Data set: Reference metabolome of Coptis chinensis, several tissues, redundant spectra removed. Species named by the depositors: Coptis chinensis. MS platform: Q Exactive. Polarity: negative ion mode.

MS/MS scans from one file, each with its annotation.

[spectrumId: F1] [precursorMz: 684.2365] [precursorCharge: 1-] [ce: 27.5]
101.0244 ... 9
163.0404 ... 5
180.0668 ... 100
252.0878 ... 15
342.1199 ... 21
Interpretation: Formula only (level 4): ion C27H42NO19-; adduct uncertain.
Peak formulas, by exact mass: 101.0244: C4H5O3-; 163.0404: C9H7O3-; 180.0668: C9H10NO3-; 252.0878: C12H14NO5-; 342.1199: C15H20NO8-

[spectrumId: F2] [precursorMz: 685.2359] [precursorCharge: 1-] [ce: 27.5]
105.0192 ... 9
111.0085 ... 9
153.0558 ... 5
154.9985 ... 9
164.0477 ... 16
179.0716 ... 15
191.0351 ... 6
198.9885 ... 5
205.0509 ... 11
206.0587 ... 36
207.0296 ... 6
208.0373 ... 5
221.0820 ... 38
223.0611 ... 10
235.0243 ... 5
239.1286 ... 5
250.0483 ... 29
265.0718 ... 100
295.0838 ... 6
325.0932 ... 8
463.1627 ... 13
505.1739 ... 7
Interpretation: The ion is C31H41O17-.
Peak formulas, by exact mass: 105.0192: C3H5O4-; 111.0085: C5H3O3-; 153.0558: C8H9O3-; 164.0477: C9H8O3-•; 179.0716: C10H11O3-; 191.0351: C10H7O4-; 205.0509: C11H9O4-; 206.0587: C11H10O4-•; 207.0296: C10H7O5-; 221.0820: C12H13O4-; 223.0611: C11H11O5-; 235.0243: C11H7O6-; 239.1286: C13H19O4-; 250.0483: C12H10O6-•; 265.0718: C13H13O6-; 295.0838: C14H15O7-; 325.0932: C15H17O8-; 463.1627: C23H27O10-; 505.1739: C25H29O11-

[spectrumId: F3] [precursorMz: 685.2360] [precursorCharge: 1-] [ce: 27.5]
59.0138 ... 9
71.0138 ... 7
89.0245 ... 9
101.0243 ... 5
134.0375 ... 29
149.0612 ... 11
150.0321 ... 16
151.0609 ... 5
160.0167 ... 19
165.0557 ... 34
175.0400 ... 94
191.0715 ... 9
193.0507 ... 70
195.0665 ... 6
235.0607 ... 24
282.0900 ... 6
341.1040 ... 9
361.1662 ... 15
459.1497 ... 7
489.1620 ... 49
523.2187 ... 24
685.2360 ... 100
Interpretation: Ion C31H41O17-, likely [M-H]- of C31H42O17; structure open.
Peak formulas, by exact mass: 59.0138: C2H3O2-; 71.0138: C3H3O2-; 89.0245: C3H5O3-; 101.0243: C4H5O3-; 134.0375: C8H6O2-•; 149.0612: C9H9O2-; 150.0321: C8H6O3-•; 151.0609: C5H11O5-; 165.0557: C9H9O3-; 175.0400: C10H7O3-; 191.0715: C11H11O3-; 193.0507: C10H9O4-; 195.0665: C10H11O4-; 235.0607: C12H11O5-; 341.1040: C19H17O6-; 361.1662: C20H25O6-; 459.1497: C20H27O12-; 489.1620: C21H29O13-; 523.2187: C26H35O11-; 685.2360: C31H41O17- (precursor)
Possible structures for C31H42O17 [M-H]- (probability): COc1cc(C(O)C(CO)Oc2ccc(C=CC(=O)OCC3OC(OCC(O)C(O)C(O)CO)C(O)C(O)C3O)cc2OC)ccc1O (in silico): 10%; something else: 90%

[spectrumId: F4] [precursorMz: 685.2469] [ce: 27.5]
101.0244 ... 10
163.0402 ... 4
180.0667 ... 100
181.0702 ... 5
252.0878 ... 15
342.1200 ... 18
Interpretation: Unknown.

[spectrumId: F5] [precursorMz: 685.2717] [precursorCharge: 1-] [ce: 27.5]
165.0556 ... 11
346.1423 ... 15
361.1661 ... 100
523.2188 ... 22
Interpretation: Ion C32H45O16-, likely [M-H]- of C32H46O16; structure open.
Peak formulas, by exact mass: 165.0556: C9H9O3-; 346.1423: C19H22O6-•; 361.1661: C20H25O6-; 523.2188: C26H35O11-
Possible structures for C32H46O16 [M-H]- (probability): COc1cc(CC(CO)C(CO)Cc2ccc(OC3OC(CO)C(O)C(O)C3O)c(OC)c2)ccc1OC1OC(CO)C(O)C(O)C1O (in silico): 11%; something else: 89%

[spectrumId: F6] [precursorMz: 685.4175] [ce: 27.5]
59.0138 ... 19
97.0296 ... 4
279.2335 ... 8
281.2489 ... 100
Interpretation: No annotation.

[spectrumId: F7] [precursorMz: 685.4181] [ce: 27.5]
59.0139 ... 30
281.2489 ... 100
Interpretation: Unassigned.

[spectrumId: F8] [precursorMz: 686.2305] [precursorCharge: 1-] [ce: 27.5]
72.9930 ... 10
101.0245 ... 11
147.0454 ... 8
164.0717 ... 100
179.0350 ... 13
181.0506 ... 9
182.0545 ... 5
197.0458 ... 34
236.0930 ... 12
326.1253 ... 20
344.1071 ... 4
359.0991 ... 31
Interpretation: Precursor ion composition C30H40NO17-; no structure assigned.
Peak formulas, by exact mass: 72.9930: C2HO3-; 101.0245: C4H5O3-; 147.0454: C9H7O2-; 164.0717: C9H10NO2-; 179.0350: C9H7O4-; 181.0506: C9H9O4-; 197.0458: C9H9O5-; 236.0930: C12H14NO4-; 326.1253: C15H20NO7-; 344.1071: C25H14NO-; 359.0991: C15H19O10-

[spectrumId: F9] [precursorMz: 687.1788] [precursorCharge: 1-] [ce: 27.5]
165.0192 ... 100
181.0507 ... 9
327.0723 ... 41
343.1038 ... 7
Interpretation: Ion formula probably C29H35O19-.
Peak formulas, by exact mass: 165.0192: C8H5O4-; 181.0507: C9H9O4-; 327.0723: C14H15O9-; 343.1038: C15H19O9-

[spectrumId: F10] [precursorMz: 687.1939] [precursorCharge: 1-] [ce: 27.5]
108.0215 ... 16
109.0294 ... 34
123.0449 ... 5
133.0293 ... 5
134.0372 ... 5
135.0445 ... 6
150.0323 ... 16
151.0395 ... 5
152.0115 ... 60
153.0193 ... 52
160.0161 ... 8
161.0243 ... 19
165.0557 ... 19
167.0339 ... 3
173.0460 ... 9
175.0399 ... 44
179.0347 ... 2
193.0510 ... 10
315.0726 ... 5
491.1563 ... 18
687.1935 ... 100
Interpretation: Ion C33H35O16-, likely [M-H]- of C33H36O16; structure open.
Peak formulas, by exact mass: 108.0215: C6H4O2-•; 109.0294: C6H5O2-; 123.0449: C7H7O2-; 133.0293: C8H5O2-; 135.0445: C8H7O2-; 150.0323: C8H6O3-•; 151.0395: C8H7O3-; 152.0115: C7H4O4-•; 153.0193: C7H5O4-; 161.0243: C9H5O3-; 165.0557: C9H9O3-; 173.0460: C7H9O5-; 175.0399: C10H7O3-; 179.0347: C9H7O4-; 193.0510: C10H9O4-; 315.0726: C13H15O9-; 491.1563: C24H27O11-; 687.1935: C33H35O16- (precursor)

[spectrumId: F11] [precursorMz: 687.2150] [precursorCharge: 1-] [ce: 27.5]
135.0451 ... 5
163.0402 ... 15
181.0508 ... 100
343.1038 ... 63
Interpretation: The ion is C30H39O18-.
Peak formulas, by exact mass: 135.0451: C8H7O2-; 163.0402: C9H7O3-; 181.0508: C9H9O4-; 343.1038: C15H19O9-

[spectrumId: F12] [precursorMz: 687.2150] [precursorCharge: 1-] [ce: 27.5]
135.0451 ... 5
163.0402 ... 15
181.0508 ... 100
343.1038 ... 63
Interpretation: The ion is C30H39O18-.
Peak formulas, by exact mass: 135.0451: C8H7O2-; 163.0402: C9H7O3-; 181.0508: C9H9O4-; 343.1038: C15H19O9-

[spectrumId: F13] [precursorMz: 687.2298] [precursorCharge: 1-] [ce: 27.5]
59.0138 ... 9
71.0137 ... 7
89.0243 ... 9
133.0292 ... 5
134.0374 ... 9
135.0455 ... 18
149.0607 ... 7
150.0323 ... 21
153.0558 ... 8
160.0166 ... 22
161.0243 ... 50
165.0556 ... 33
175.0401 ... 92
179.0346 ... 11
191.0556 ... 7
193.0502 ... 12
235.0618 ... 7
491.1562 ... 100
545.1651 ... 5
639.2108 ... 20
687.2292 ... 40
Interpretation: Level 4: C34H40O15 | [M-H]-.
Peak formulas, by exact mass: 59.0138: C2H3O2-; 71.0137: C3H3O2-; 89.0243: C3H5O3-; 133.0292: C8H5O2-; 135.0455: C8H7O2-; 149.0607: C9H9O2-; 150.0323: C8H6O3-•; 153.0558: C8H9O3-; 161.0243: C9H5O3-; 165.0556: C9H9O3-; 175.0401: C10H7O3-; 179.0346: C9H7O4-; 191.0556: C7H11O6-; 193.0502: C10H9O4-; 235.0618: C12H11O5-; 491.1562: C24H27O11-; 545.1651: C27H29O12-; 639.2108: C33H35O13- (loss of CH4O2); 687.2292: C34H39O15- (precursor)

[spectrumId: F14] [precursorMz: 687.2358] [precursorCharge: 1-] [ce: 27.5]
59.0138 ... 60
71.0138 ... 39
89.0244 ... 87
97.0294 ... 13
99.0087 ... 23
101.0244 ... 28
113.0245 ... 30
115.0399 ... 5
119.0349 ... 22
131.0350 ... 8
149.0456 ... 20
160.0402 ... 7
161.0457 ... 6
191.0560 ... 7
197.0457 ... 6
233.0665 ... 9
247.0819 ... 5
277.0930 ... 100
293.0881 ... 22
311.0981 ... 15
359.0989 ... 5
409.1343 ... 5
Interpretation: The ion is C27H43O20-.
Peak formulas, by exact mass: 59.0138: C2H3O2-; 71.0138: C3H3O2-; 89.0244: C3H5O3-; 97.0294: C5H5O2-; 99.0087: C4H3O3-; 101.0244: C4H5O3-; 113.0245: C5H5O3-; 115.0399: C5H7O3-; 119.0349: C4H7O4-; 131.0350: C5H7O4-; 149.0456: C5H9O5-; 161.0457: C6H9O5-; 191.0560: C7H11O6-; 197.0457: C9H9O5-; 233.0665: C9H13O7-; 247.0819: C10H15O7-; 277.0930: C11H17O8-; 293.0881: C11H17O9-; 311.0981: C11H19O10-; 359.0989: C15H19O10-; 409.1343: C16H25O12-

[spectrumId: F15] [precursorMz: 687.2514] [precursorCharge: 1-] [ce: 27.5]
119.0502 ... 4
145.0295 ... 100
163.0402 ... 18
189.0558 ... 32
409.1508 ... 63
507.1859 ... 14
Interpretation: Ion formula probably C31H43O17-.
Peak formulas, by exact mass: 119.0502: C8H7O-; 145.0295: C9H5O2-; 163.0402: C9H7O3-; 189.0558: C11H9O3-; 409.1508: C20H25O9-; 507.1859: C25H31O11-

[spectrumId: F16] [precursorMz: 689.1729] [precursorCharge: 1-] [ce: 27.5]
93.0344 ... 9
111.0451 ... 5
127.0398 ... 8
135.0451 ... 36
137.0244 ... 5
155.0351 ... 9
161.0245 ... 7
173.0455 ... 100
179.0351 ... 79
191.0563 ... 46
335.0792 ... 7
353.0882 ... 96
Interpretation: Ion C32H33O17-, likely [M-H]- of C32H34O17; structure open. Class: Organooxygen compounds.
Peak formulas, by exact mass: 93.0344: C6H5O-; 111.0451: C6H7O2-; 127.0398: C6H7O3-; 135.0451: C8H7O2-; 137.0244: C7H5O3-; 155.0351: C7H7O4-; 161.0245: C9H5O3-; 173.0455: C7H9O5-; 179.0351: C9H7O4-; 191.0563: C7H11O6-; 353.0882: C16H17O9-

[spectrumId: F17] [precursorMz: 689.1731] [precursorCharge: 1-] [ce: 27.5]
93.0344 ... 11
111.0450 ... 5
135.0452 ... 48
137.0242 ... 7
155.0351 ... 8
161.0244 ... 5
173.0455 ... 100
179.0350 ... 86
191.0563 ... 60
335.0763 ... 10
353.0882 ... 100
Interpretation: Ion C32H33O17-, likely [M-H]- of C32H34O17; structure open. Class: Organooxygen compounds.
Peak formulas, by exact mass: 93.0344: C6H5O-; 111.0450: C6H7O2-; 135.0452: C8H7O2-; 137.0242: C7H5O3-; 155.0351: C7H7O4-; 161.0244: C9H5O3-; 173.0455: C7H9O5-; 179.0350: C9H7O4-; 191.0563: C7H11O6-; 335.0763: C16H15O8-; 353.0882: C16H17O9-

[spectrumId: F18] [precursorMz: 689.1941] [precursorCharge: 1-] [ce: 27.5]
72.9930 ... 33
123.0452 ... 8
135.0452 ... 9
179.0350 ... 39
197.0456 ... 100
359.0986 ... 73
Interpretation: Ion formula probably C29H37O19-.
Peak formulas, by exact mass: 72.9930: C2HO3-; 123.0452: C7H7O2-; 135.0452: C8H7O2-; 179.0350: C9H7O4-; 197.0456: C9H9O5-; 359.0986: C15H19O10-

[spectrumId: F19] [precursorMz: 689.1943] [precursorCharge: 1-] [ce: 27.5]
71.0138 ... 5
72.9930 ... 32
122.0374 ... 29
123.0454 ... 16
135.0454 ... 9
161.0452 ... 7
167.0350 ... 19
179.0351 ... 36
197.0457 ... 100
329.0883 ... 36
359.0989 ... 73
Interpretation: Ion formula probably C29H37O19-.
Peak formulas, by exact mass: 71.0138: C3H3O2-; 72.9930: C2HO3-; 122.0374: C7H6O2-•; 123.0454: C7H7O2-; 135.0454: C8H7O2-; 161.0452: C6H9O5-; 167.0350: C8H7O4-; 179.0351: C9H7O4-; 197.0457: C9H9O5-; 329.0883: C14H17O9-; 359.0989: C15H19O10-

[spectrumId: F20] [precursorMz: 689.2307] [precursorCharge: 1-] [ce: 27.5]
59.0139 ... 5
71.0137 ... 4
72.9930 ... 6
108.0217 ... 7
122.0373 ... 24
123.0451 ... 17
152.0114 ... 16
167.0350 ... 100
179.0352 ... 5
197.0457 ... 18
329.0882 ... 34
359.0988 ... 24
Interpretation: The ion is C30H41O18-. Class: Tannins.
Peak formulas, by exact mass: 59.0139: C2H3O2-; 71.0137: C3H3O2-; 72.9930: C2HO3-; 122.0373: C7H6O2-•; 123.0451: C7H7O2-; 152.0114: C7H4O4-•; 167.0350: C8H7O4-; 179.0352: C9H7O4-; 197.0457: C9H9O5-; 329.0882: C14H17O9-; 359.0988: C15H19O10-

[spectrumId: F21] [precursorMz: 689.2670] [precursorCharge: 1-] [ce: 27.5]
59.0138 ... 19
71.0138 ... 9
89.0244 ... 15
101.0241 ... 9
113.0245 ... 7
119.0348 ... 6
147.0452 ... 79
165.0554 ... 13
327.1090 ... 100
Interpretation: The ion is C31H45O17-. Class: Prenol lipids.
Peak formulas, by exact mass: 59.0138: C2H3O2-; 71.0138: C3H3O2-; 89.0244: C3H5O3-; 101.0241: C4H5O3-; 113.0245: C5H5O3-; 119.0348: C4H7O4-; 147.0452: C9H7O2-; 165.0554: C9H9O3-; 327.1090: C15H19O8-

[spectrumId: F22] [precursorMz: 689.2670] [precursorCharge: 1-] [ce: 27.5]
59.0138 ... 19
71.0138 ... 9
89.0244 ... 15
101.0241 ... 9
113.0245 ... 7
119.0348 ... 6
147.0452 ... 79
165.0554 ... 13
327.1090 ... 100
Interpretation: The ion is C31H45O17-.
Peak formulas, by exact mass: 59.0138: C2H3O2-; 71.0138: C3H3O2-; 89.0244: C3H5O3-; 101.0241: C4H5O3-; 113.0245: C5H5O3-; 119.0348: C4H7O4-; 147.0452: C9H7O2-; 165.0554: C9H9O3-; 327.1090: C15H19O8-

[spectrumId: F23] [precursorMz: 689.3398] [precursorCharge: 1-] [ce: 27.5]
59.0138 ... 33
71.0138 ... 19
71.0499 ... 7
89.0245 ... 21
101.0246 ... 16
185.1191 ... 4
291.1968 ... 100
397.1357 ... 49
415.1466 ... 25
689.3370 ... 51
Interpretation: The ion is C33H53O15-. Class: Fatty Acyls.
Peak formulas, by exact mass: 59.0138: C2H3O2-; 71.0138: C3H3O2-; 71.0499: C4H7O-; 89.0245: C3H5O3-; 101.0246: C4H5O3-; 185.1191: C10H17O3-; 291.1968: C18H27O3-; 397.1357: C15H25O12-; 415.1466: C15H27O13-; 689.3370: C33H53O15- (precursor)

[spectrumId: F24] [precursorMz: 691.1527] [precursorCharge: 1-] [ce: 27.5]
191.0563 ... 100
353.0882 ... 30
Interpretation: Ion C31H31O18-, likely [M-H]- of C31H32O18; structure open. Class: Organooxygen compounds.
Peak formulas, by exact mass: 191.0563: C7H11O6-; 353.0882: C16H17O9-

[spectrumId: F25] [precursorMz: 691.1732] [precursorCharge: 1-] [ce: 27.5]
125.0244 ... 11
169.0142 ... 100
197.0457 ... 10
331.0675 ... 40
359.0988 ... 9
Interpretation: Ion formula probably C28H35O20-.
Peak formulas, by exact mass: 125.0244: C6H5O3-; 169.0142: C7H5O5-; 197.0457: C9H9O5-; 331.0675: C13H15O10-; 359.0988: C15H19O10-
